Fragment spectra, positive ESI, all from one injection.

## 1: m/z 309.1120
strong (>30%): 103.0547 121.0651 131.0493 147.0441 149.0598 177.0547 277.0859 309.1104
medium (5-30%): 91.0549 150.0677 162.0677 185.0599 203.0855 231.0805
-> The ion is C19H17O4+. Collision energy 27.5.
Peaks: 91.0549 = C7H7+; 103.0547 = C8H7+; 121.0651 = C8H9O+ (loss of C11H8O3); 131.0493 = C9H7O+ (loss of C10H10O3); 147.0441 = C9H7O2+ (loss of C10H10O2); 149.0598 = C9H9O2+ (loss of C10H8O2); 150.0677 = C9H10O2+•; 162.0677 = C10H10O2+•; 177.0547 = C10H9O3+ (loss of C9H8O); 185.0599 = C12H9O2+ (loss of C7H8O2); 203.0855 = C16H11+ (loss of C3H6O4); 231.0805 = C17H11O+ (loss of C2H6O3); 277.0859 = C18H13O3+ (loss of CH4O); 309.1104 = C19H17O4+ precursor

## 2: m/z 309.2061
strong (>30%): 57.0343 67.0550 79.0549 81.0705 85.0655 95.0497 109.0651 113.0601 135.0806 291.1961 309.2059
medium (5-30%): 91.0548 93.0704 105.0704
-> The ion is C18H29O4+. Collision energy 27.5.
Peaks: 57.0343 = C3H5O+; 67.0550 = C5H7+; 79.0549 = C6H7+; 81.0705 = C6H9+; 85.0655 = C5H9O+; 91.0548 = C7H7+; 93.0704 = C7H9+; 95.0497 = C6H7O+; 105.0704 = C8H9+; 109.0651 = C7H9O+; 113.0601 = C6H9O2+ (loss of C12H20O2); 135.0806 = C9H11O+ (loss of C9H18O3); 291.1961 = C18H27O3+ (loss of H2O); 309.2059 = C18H29O4+ precursor
Chance of each structure for C18H28O4 [M+H]+: 0.11 9-L1-PhytoP (LMFA02030005), CCC1=C(C=CC(O)CCCCCCCC(=O)O)CCC1=O; 0.89 none of these

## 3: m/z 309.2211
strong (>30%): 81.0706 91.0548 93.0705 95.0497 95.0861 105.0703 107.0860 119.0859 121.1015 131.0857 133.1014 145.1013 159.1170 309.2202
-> Unassigned. Collision energy 27.5.

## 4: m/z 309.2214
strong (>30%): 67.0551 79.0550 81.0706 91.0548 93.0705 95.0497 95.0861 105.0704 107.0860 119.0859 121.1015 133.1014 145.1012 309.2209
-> The ion is C22H29O+. Collision energy 27.5.
Peaks: 67.0551 = C5H7+; 79.0550 = C6H7+; 81.0706 = C6H9+; 91.0548 = C7H7+; 93.0705 = C7H9+; 95.0497 = C6H7O+; 95.0861 = C7H11+; 105.0704 = C8H9+; 107.0860 = C8H11+; 119.0859 = C9H11+ (loss of C13H18O); 121.1015 = C9H13+ (loss of C13H16O); 133.1014 = C10H13+ (loss of C12H16O); 145.1012 = C11H13+ (loss of C11H16O); 309.2209 = C22H29O+ precursor

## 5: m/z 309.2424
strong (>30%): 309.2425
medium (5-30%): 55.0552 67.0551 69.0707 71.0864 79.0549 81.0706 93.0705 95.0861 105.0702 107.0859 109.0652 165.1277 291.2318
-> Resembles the [M+H]+ spectrum of FA 18:3;O (m/z 295.2268); the precursor differs by +CH2. Likely C19H32O3, observed as [M+H]+. Reads as one more CH2 (methylated form or homolog). Collision energy 27.5.
Peaks: 55.0552 = C4H7+; 67.0551 = C5H7+; 69.0707 = C5H9+; 71.0864 = C5H11+; 79.0549 = C6H7+; 81.0706 = C6H9+; 93.0705 = C7H9+; 95.0861 = C7H11+; 105.0702 = C8H9+; 107.0859 = C8H11+; 109.0652 = C7H9O+; 165.1277 = C11H17O+ (loss of C8H16O2); 291.2318 = C19H31O2+ (loss of H2O); 309.2425 = C19H33O3+ precursor

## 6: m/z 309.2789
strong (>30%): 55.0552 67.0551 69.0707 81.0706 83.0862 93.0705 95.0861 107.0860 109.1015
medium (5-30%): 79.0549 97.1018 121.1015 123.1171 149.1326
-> The ion is C20H37O2+. Collision energy 27.5.
Peaks: 55.0552 = C4H7+; 67.0551 = C5H7+; 69.0707 = C5H9+; 79.0549 = C6H7+; 81.0706 = C6H9+; 83.0862 = C6H11+; 93.0705 = C7H9+; 95.0861 = C7H11+; 97.1018 = C7H13+; 107.0860 = C8H11+; 109.1015 = C8H13+; 121.1015 = C9H13+ (loss of C11H24O2); 123.1171 = C9H15+ (loss of C11H22O2); 149.1326 = C11H17+ (loss of C9H20O2)

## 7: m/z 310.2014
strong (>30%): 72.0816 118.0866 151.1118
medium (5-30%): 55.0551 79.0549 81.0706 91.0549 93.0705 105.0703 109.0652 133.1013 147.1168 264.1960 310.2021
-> C17H28NO4+; most likely C17H27NO4 as [M+H]+. No structure assigned. Collision energy 27.5.
Peaks: 55.0551 = C4H7+; 72.0816 = C4H10N+; 79.0549 = C6H7+; 81.0706 = C6H9+; 91.0549 = C7H7+; 93.0705 = C7H9+; 105.0703 = C8H9+; 109.0652 = C7H9O+; 118.0866 = C5H12NO2+ (loss of C12H16O2); 133.1013 = C10H13+ (loss of C7H15NO4); 147.1168 = C11H15+ (loss of C6H13NO4); 151.1118 = C10H15O+ (loss of C7H13NO3); 264.1960 = C16H26NO2+ (loss of CH2O2); 310.2021 = C17H28NO4+ precursor
Chance of each structure for C17H27NO4 [M+H]+: 0.14 CCC=CCC1C(=O)CCC1CC(=O)NC(C(=O)O)C(C)C (in silico); 0.86 none of these

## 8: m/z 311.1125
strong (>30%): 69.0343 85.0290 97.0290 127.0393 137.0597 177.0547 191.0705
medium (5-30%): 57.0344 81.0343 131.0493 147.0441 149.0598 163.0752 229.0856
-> The ion is C15H19O7+. Collision energy 27.5.
Peaks: 57.0344 = C3H5O+; 69.0343 = C4H5O+; 81.0343 = C5H5O+; 85.0290 = C4H5O2+; 97.0290 = C5H5O2+; 127.0393 = C6H7O3+ (loss of C9H12O4); 131.0493 = C9H7O+ (loss of C6H12O6); 137.0597 = C8H9O2+ (loss of C7H10O5); 147.0441 = C9H7O2+ (loss of C6H12O5); 149.0598 = C9H9O2+ (loss of C6H10O5); 163.0752 = C10H11O2+ (loss of C5H8O5); 177.0547 = C10H9O3+ (loss of C5H10O4); 191.0705 = C11H11O3+ (loss of C4H8O4); 229.0856 = C14H13O3+ (loss of CH6O4)

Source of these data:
Source given for the study: Platycodon grandiflorus
Instrument: Q Exactive
Dataset: Reference metabolome of Platycodon grandiflorus, several tissues, redundant spectra removed
